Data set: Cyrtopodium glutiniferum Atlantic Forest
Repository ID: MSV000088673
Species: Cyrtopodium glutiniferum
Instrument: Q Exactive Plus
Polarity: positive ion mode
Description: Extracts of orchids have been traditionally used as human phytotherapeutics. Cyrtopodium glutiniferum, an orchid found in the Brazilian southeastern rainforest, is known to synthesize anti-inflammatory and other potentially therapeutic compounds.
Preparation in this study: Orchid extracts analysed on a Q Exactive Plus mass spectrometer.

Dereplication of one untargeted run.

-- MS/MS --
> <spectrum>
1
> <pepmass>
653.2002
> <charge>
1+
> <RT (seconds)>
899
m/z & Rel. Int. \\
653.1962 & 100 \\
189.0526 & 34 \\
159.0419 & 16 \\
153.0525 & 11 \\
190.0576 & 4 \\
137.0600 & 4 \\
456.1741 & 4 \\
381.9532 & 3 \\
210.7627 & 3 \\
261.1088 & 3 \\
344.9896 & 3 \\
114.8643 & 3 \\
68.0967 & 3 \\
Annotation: No annotation.

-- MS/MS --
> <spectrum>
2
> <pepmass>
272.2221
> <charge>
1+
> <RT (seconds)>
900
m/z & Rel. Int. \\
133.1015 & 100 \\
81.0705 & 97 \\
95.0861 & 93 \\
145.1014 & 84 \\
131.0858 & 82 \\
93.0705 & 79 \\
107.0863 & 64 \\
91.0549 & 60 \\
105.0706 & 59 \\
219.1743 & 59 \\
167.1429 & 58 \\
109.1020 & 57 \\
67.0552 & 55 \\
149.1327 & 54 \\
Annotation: The ion is C15H30NO3+. Confidence 0.99.
Peak assignments: 67.0552 C5H7+; 81.0705 C6H9+; 91.0549 C7H7+; 93.0705 C7H9+; 95.0861 C7H11+; 105.0706 C8H9+; 107.0863 C8H11+; 109.1020 C8H13+; 131.0858 C10H11+; 133.1015 C10H13+; 145.1014 C11H13+; 149.1327 C11H17+; 167.1429 C11H19O+

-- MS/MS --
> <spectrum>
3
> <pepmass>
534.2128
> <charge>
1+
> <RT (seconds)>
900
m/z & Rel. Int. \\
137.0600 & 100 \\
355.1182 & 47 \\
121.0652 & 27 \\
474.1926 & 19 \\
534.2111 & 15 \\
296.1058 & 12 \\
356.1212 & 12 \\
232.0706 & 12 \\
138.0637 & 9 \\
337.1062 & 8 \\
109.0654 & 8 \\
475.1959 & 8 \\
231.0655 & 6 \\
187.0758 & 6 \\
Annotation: Ion C30H32NO8+, likely [M+H]+ of C30H31NO8; structure open. Confidence 0.96.
Peak assignments: 109.0654 C7H9O+; 121.0652 C8H9O+; 137.0600 C8H9O2+; 187.0758 C12H11O2+; 231.0655 C13H11O4+; 296.1058 C18H16O4+•; 355.1182 C20H19O6+; 474.1926 C28H28NO6+; 534.2111 C30H32NO8+ precursor

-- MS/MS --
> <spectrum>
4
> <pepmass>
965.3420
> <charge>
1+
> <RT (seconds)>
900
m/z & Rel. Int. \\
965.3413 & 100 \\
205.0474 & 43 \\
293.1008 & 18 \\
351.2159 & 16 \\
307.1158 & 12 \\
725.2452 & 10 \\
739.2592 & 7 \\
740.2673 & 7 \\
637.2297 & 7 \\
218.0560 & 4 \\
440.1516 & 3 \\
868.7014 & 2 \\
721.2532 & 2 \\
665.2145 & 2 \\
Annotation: Not annotated.

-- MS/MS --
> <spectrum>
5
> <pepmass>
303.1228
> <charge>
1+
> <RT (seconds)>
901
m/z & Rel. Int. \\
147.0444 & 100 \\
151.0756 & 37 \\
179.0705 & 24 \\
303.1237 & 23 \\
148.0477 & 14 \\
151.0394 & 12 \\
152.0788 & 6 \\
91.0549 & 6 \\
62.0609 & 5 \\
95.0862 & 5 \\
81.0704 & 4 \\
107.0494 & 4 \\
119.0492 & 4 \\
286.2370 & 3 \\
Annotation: Ion C17H19O5+, likely [M+H]+ of C17H18O5; structure open. Confidence 0.94.
Peak assignments: 81.0704 C6H9+; 91.0549 C7H7+; 95.0862 C7H11+; 107.0494 C7H7O+; 119.0492 C8H7O+; 147.0444 C9H7O2+; 151.0394 C8H7O3+; 151.0756 C9H11O2+; 179.0705 C10H11O3+; 303.1237 C17H19O5+ precursor
Possible structures for C17H18O5 [M+H]+ (probability): 1,2-bis(4-hydroxy-3-methoxyphenyl)propan-1-one, COc1cc(C(=O)C(C)c2ccc(O)c(OC)c2)ccc1O (0.35); 2-methoxy-5-[1-(6-methoxy-1,3-benzodioxol-5-yl)ethyl]phenol, COc1ccc(C(C)c2cc3c(cc2OC)OCO3)cc1O (0.05); not listed (0.60)

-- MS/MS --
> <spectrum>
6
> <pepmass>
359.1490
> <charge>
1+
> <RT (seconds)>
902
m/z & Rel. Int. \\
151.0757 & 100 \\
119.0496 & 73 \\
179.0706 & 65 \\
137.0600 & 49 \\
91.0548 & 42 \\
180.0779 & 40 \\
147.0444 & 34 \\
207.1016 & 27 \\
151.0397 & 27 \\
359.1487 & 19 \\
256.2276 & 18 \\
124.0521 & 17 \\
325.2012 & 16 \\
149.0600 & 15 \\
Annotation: The ion is C20H23O6+. Confidence 1.00.
Peak assignments: 91.0548 C7H7+; 119.0496 C8H7O+; 124.0521 C7H8O2+•; 137.0600 C8H9O2+; 147.0444 C9H7O2+; 149.0600 C9H9O2+; 151.0397 C8H7O3+; 151.0757 C9H11O2+; 179.0706 C10H11O3+; 180.0779 C10H12O3+•; 207.1016 C12H15O3+; 359.1487 C20H23O6+ precursor

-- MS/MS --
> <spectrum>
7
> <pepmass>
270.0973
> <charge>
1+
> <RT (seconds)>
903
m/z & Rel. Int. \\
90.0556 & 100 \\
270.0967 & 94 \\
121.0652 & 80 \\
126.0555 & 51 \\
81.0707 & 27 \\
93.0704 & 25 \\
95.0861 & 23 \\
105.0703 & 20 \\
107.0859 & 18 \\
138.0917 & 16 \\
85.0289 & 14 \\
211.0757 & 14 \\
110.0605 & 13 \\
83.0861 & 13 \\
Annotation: No confident match or formula.

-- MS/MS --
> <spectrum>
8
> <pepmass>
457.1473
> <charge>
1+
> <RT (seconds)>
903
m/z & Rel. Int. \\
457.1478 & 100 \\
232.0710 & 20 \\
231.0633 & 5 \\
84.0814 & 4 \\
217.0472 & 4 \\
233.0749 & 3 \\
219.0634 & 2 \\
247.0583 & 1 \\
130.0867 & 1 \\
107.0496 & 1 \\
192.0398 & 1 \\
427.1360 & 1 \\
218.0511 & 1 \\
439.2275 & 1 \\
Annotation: Unknown.

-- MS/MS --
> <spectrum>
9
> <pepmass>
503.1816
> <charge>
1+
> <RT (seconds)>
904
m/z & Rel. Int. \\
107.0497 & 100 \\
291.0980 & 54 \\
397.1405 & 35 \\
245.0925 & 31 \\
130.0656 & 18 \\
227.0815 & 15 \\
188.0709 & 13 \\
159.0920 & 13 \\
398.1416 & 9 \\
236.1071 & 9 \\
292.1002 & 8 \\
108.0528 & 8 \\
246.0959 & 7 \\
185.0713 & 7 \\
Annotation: Ion C28H27N2O7+, likely [M+H]+ of C28H26N2O7; structure open. Class: Carboxylic acids and derivatives. Confidence 0.97.
Peak assignments: 107.0497 C7H7O+; 130.0656 C9H8N+; 159.0920 C10H11N2+; 185.0713 C11H9N2O+; 188.0709 C11H10NO2+; 227.0815 C13H11N2O2+; 236.1071 C16H14NO+; 245.0925 C13H13N2O3+; 291.0980 C14H15N2O5+; 397.1405 C21H21N2O6+

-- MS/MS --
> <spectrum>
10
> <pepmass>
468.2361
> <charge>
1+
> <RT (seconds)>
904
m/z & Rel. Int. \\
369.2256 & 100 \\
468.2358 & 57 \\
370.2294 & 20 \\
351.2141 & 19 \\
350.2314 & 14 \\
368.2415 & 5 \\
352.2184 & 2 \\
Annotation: No confident match or formula.

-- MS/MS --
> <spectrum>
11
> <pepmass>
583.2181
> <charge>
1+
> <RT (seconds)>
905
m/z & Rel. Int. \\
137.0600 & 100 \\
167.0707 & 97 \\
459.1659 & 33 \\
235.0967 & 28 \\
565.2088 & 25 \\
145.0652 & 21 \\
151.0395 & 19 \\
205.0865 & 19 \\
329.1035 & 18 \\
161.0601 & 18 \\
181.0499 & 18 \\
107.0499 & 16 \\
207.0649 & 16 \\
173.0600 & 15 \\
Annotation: The ion is C31H35O11+. Confidence 1.00.
Peak assignments: 107.0499 C7H7O+; 137.0600 C8H9O2+; 145.0652 C10H9O+; 151.0395 C8H7O3+; 161.0601 C10H9O2+; 167.0707 C9H11O3+; 173.0600 C11H9O2+; 181.0499 C9H9O4+; 205.0865 C12H13O3+; 235.0967 C13H15O4+; 329.1035 C18H17O6+; 459.1659 C24H27O9+; 565.2088 C31H33O10+

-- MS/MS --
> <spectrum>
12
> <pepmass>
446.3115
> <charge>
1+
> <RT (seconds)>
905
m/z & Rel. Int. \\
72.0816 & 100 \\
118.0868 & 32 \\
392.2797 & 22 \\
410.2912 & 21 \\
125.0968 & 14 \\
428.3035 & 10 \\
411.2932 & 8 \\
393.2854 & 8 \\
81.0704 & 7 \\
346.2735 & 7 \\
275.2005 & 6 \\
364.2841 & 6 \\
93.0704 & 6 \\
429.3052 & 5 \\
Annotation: Ion C23H44NO7+, likely [M+H]+ of C23H43NO7; structure open. Confidence 0.79.
Peak assignments: 72.0816 C4H10N+; 81.0704 C6H9+; 93.0704 C7H9+; 118.0868 C5H12NO2+; 125.0968 C8H13O+; 410.2912 C23H40NO5+; 428.3035 C23H42NO6+

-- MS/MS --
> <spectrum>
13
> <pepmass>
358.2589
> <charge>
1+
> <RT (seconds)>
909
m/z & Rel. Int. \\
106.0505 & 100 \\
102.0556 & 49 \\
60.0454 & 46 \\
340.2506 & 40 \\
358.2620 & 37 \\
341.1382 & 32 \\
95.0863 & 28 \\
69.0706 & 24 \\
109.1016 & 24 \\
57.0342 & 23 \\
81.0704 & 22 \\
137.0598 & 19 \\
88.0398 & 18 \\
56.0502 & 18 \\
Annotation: Ion C19H36NO5+, likely [M+H]+ of C19H35NO5; structure open. Confidence 0.95.
Peak assignments: 56.0502 C3H6N+; 57.0342 C3H5O+; 60.0454 C2H6NO+; 69.0706 C5H9+; 81.0704 C6H9+; 88.0398 C3H6NO2+; 95.0863 C7H11+; 102.0556 C4H8NO2+; 106.0505 C3H8NO3+; 109.1016 C8H13+; 137.0598 C8H9O2+; 340.2506 C19H34NO4+; 358.2620 C19H36NO5+ precursor

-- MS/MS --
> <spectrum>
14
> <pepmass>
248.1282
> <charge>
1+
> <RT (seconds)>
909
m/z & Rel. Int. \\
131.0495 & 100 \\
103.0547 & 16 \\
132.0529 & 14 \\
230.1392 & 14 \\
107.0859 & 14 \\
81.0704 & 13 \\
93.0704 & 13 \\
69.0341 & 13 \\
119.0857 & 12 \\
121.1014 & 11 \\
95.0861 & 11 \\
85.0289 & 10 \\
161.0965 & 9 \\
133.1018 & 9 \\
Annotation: The ion is C14H18NO3+. Confidence 0.99.
Peak assignments: 69.0341 C4H5O+; 81.0704 C6H9+; 85.0289 C4H5O2+; 93.0704 C7H9+; 95.0861 C7H11+; 103.0547 C8H7+; 107.0859 C8H11+; 119.0857 C9H11+; 121.1014 C9H13+; 131.0495 C9H7O+; 133.1018 C10H13+; 161.0965 C11H13O+

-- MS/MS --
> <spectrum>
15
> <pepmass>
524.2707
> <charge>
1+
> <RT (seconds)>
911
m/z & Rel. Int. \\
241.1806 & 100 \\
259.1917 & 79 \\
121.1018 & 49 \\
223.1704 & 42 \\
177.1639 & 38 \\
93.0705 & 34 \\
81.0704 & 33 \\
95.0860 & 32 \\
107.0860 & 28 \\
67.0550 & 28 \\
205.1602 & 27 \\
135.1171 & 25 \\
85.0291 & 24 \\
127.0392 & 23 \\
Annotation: Ion C23H42NO12+, likely [M+NH4]+ of C23H38O12; structure open. Confidence 0.96.
Peak assignments: 67.0550 C5H7+; 81.0704 C6H9+; 85.0291 C4H5O2+; 93.0705 C7H9+; 95.0860 C7H11+; 107.0860 C8H11+; 121.1018 C9H13+; 127.0392 C6H7O3+; 135.1171 C10H15+; 177.1639 C13H21+; 205.1602 C14H21O+; 223.1704 C14H23O2+; 241.1806 C14H25O3+; 259.1917 C14H27O4+

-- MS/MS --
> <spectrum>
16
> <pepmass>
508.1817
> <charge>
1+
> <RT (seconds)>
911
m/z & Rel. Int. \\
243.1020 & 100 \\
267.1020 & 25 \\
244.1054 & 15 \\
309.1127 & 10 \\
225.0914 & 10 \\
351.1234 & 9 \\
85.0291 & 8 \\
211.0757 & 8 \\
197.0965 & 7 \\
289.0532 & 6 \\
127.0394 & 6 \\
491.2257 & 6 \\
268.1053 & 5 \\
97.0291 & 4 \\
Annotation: Ion C24H30NO11+, likely [M+NH4]+ of C24H26O11; structure open. Confidence 1.00.
Peak assignments: 85.0291 C4H5O2+; 127.0394 C6H7O3+; 197.0965 C14H13O+; 211.0757 C14H11O2+; 225.0914 C15H13O2+; 243.1020 C15H15O3+; 267.1020 C17H15O3+; 309.1127 C19H17O4+; 351.1234 C21H19O5+

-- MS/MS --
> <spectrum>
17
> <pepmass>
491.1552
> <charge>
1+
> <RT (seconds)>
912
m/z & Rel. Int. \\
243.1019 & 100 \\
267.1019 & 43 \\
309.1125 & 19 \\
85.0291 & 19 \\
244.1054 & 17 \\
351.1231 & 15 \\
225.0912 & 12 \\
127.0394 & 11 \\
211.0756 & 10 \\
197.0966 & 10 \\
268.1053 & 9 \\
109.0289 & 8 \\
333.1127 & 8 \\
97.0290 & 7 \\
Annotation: Ion C24H27O11+, likely [M+H]+ of C24H26O11; structure open. Confidence 1.00.
Peak assignments: 85.0291 C4H5O2+; 97.0290 C5H5O2+; 109.0289 C6H5O2+; 127.0394 C6H7O3+; 197.0966 C14H13O+; 211.0756 C14H11O2+; 225.0912 C15H13O2+; 243.1019 C15H15O3+; 267.1019 C17H15O3+; 309.1125 C19H17O4+; 333.1127 C21H17O4+; 351.1231 C21H19O5+

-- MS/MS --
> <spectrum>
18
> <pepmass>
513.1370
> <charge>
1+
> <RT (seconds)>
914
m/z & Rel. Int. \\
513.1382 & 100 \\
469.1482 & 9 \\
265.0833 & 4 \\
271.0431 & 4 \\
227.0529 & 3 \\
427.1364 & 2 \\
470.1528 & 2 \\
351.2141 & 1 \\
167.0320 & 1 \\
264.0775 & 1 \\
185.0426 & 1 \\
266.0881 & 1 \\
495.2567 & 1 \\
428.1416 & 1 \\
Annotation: Ion C24H26NaO11+, likely [M+Na]+ of C24H26O11; structure open. Confidence 0.99.
Peak assignments: 167.0320 C6H8NaO4+; 185.0426 C6H10NaO5+; 227.0529 C8H12NaO6+; 271.0431 C9H12NaO8+; 469.1482 C23H26NaO9+; 513.1382 C24H26NaO11+ precursor

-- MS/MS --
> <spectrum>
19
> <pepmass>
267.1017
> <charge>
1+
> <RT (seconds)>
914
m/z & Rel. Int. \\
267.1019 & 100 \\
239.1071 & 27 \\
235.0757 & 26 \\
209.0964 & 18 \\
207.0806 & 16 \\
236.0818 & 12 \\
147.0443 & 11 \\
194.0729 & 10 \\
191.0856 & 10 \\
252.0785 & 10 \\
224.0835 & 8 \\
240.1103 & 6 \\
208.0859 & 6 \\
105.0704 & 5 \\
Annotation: The ion is C17H15O3+. Confidence 1.00.
Peak assignments: 105.0704 C8H9+; 147.0443 C9H7O2+; 191.0856 C15H11+; 194.0729 C14H10O+•; 207.0806 C15H11O+; 209.0964 C15H13O+; 224.0835 C15H12O2+•; 235.0757 C16H11O2+; 239.1071 C16H15O2+; 252.0785 C16H12O3+•; 267.1019 C17H15O3+ precursor

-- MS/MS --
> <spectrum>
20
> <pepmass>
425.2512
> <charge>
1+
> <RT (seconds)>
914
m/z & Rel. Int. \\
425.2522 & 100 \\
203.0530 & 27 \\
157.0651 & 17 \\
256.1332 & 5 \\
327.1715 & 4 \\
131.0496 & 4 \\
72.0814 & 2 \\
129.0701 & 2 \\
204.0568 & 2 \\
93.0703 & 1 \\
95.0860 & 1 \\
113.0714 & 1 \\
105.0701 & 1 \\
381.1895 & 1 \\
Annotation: Ion C21H38NaO7+, likely [M+Na]+ of C21H38O7; structure open. Confidence 0.92.
Peak assignments: 129.0701 C10H9+; 131.0496 C9H7O+; 157.0651 C11H9O+; 203.0530 C6H12NaO6+; 425.2522 C21H38NaO7+ precursor

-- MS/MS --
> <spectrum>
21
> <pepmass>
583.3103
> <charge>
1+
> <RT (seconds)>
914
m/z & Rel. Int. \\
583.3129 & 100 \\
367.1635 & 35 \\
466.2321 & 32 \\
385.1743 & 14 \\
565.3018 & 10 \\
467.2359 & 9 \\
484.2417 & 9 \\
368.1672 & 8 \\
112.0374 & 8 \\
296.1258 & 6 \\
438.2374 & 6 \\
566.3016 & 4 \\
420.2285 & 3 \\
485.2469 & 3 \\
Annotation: Ion C29H44N4NaO7+, likely [M+Na]+ of C29H44N4O7; structure open. Confidence 0.96.
Peak assignments: 112.0374 C3H7NNaO2+; 296.1258 C13H18N3O5+; 420.2285 C23H31N3NaO3+; 438.2374 C23H33N3NaO4+; 466.2321 C24H33N3NaO5+; 565.3018 C29H42N4NaO6+; 583.3129 C29H44N4NaO7+ precursor
Possible structures for C29H44N4O7 [M+Na]+ (probability): Aspergillipeptide J, CC(=O)NC(Cc1ccc(O)c(CC=C(C)C)c1)C(=O)NC(C)C(=O)NC(C(=O)NC(C(=O)O)C(C)C)C(C)C (0.30); CC(NC(=O)C(NC(=O)CC(O)C=Cc1ccccc1)C(C)C)C(=O)NC(C(=O)NC(C(=O)O)C(C)C)C(C)C (in silico) (0.08); not listed (0.62)

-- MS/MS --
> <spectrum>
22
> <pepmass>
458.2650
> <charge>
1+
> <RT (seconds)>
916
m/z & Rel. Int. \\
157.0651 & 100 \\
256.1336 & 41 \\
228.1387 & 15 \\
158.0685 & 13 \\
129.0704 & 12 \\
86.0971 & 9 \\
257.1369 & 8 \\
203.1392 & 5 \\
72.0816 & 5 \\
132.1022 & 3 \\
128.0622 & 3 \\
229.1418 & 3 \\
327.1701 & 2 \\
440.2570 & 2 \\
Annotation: Ion C25H36N3O5+, likely [M+H]+ of C25H35N3O5; structure open. Confidence 0.78.
Peak assignments: 72.0816 C4H10N+; 86.0971 C5H12N+; 129.0704 C10H9+; 157.0651 C11H9O+; 203.1392 C9H19N2O3+; 228.1387 C15H18NO+; 256.1336 C16H18NO2+

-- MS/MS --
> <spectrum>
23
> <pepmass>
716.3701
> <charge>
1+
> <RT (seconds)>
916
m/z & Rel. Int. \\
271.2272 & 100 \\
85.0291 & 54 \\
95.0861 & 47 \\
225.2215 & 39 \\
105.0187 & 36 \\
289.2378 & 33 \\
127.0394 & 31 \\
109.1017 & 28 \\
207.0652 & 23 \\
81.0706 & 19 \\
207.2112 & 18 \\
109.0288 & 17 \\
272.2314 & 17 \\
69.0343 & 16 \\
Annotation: Ion C31H58NO17+, likely [M+NH4]+ of C31H54O17; structure open. Confidence 0.93.
Peak assignments: 69.0343 C4H5O+; 81.0706 C6H9+; 85.0291 C4H5O2+; 95.0861 C7H11+; 105.0187 C3H5O4+; 109.0288 C6H5O2+; 109.1017 C8H13+; 127.0394 C6H7O3+; 207.0652 C11H11O4+; 207.2112 C15H27+; 225.2215 C15H29O+; 271.2272 C16H31O3+; 289.2378 C16H33O4+

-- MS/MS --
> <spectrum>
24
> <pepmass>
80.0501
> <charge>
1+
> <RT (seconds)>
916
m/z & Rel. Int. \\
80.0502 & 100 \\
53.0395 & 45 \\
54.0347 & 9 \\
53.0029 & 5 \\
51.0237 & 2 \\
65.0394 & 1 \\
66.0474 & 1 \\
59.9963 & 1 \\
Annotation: No confident match or formula.

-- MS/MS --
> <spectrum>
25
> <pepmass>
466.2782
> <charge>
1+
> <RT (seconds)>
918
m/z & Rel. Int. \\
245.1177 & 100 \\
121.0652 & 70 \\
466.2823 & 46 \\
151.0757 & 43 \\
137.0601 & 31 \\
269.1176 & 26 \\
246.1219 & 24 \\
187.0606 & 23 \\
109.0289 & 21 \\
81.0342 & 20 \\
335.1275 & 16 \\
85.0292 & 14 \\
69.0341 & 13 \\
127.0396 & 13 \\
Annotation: The ion is C23H41NNaO7+. Another ion of the same compound would help confirm this. Confidence 0.92.
Peak assignments: 69.0341 C4H5O+; 81.0342 C5H5O+; 85.0292 C4H5O2+; 109.0289 C6H5O2+; 121.0652 C8H9O+; 127.0396 C6H7O3+; 137.0601 C8H9O2+; 151.0757 C9H11O2+; 187.0606 C8H11O5+; 245.1177 C15H17O3+; 466.2823 C23H41NNaO7+ precursor

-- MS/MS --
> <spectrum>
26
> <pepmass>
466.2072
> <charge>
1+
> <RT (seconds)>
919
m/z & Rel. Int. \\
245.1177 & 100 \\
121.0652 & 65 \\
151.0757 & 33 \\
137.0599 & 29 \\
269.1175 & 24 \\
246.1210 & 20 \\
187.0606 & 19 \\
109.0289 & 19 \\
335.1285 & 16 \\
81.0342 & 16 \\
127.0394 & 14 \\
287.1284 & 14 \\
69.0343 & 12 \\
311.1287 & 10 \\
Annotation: Ion C23H32NO9+, likely [M+NH4]+ of C23H28O9; structure open. Confidence 1.00.
Peak assignments: 69.0343 C4H5O+; 81.0342 C5H5O+; 109.0289 C6H5O2+; 121.0652 C8H9O+; 127.0394 C6H7O3+; 137.0599 C8H9O2+; 151.0757 C9H11O2+; 187.0606 C8H11O5+; 245.1177 C15H17O3+; 269.1175 C17H17O3+; 287.1284 C17H19O4+; 335.1285 C21H19O4+
Possible structures for C23H28O9 [M+NH4]+ (probability): COc1cc(CCc2cccc(O)c2)cc(OC2OC(COC(C)=O)C(O)C(O)C2O)c1 (in silico) (0.13); not listed (0.87)

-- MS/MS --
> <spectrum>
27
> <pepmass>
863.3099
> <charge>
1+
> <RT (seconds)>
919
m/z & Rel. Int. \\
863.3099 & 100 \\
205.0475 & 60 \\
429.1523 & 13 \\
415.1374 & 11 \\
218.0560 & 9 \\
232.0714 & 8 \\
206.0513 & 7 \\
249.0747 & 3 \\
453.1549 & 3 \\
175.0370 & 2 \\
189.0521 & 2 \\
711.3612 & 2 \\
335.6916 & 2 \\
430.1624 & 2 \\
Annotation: Unknown.

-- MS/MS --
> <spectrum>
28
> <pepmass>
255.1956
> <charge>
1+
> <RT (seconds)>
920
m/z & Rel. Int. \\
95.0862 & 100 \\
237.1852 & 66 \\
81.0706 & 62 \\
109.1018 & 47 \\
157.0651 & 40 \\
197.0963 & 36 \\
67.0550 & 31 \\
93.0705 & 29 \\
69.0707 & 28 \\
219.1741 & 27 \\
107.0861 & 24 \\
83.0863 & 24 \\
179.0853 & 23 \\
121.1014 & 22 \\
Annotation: The ion is C15H27O3+. Confidence 1.00.
Peak assignments: 67.0550 C5H7+; 69.0707 C5H9+; 81.0706 C6H9+; 83.0863 C6H11+; 93.0705 C7H9+; 95.0862 C7H11+; 107.0861 C8H11+; 109.1018 C8H13+; 121.1014 C9H13+; 237.1852 C15H25O2+

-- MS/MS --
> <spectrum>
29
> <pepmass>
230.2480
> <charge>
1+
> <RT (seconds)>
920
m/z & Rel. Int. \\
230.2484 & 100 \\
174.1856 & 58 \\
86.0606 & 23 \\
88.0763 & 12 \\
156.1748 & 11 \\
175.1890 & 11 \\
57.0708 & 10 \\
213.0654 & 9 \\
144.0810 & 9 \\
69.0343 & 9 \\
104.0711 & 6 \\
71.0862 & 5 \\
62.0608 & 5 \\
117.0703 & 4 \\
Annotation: Ion C14H32NO+, likely [M+H]+ of C14H31NO; structure open. Confidence 0.94.
Peak assignments: 57.0708 C4H9+; 62.0608 C2H8NO+; 71.0862 C5H11+; 88.0763 C4H10NO+; 156.1748 C10H22N+; 174.1856 C10H24NO+; 230.2484 C14H32NO+ precursor

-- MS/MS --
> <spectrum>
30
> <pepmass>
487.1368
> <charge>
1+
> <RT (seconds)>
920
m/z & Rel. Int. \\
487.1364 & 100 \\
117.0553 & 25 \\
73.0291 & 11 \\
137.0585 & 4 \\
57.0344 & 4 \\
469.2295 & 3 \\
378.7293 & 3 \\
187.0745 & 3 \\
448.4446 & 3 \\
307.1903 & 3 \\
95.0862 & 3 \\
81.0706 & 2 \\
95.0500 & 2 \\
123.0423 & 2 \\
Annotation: Ion C23H28KO9+, likely [M+K]+ of C23H28O9; structure open. Another ion of the same compound would help confirm this. Confidence 0.93.
Peak assignments: 57.0344 C3H5O+; 73.0291 C3H5O2+; 81.0706 C6H9+; 95.0500 C6H7O+; 95.0862 C7H11+; 117.0553 C5H9O3+; 187.0745 C7H16KO3+; 487.1364 C23H28KO9+ precursor
